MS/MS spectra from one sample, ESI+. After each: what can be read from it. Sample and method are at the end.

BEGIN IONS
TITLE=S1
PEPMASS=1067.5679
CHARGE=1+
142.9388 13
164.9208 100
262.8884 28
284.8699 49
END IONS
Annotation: No confident match or formula. Observed at 7.5 min.

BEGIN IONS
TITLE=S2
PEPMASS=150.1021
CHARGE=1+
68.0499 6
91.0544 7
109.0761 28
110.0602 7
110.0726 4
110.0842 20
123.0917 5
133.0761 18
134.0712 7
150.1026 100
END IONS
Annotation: Composition C8H12N3+; not identified further. Confidence 1.00. Observed at 7.6 min.

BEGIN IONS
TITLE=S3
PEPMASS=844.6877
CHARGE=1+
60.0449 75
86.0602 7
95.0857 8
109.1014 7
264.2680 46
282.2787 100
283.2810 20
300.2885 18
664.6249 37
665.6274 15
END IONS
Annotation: C48H94NO10+; most likely C48H93NO10 as [M+H]+. No structure assigned. Confidence 0.94. Observed at 7.6 min.

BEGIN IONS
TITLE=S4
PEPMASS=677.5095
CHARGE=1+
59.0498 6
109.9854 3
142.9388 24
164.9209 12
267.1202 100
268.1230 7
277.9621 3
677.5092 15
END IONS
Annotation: No confident match or formula. Observed at 7.6 min.

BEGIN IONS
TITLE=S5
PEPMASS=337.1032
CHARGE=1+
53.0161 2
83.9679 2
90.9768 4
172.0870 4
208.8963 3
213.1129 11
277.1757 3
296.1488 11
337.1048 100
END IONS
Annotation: Not annotated. Observed at 7.7 min.

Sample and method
Organism: Homo sapiens
Mass spectrometer: Q Exactive
Run details: material: feces; method: C18 reverse phase, positive ESI, Q Exactive; extract: ethanol-water (9:1)
Keywords: SEED, untargeted metabolomics, fecal
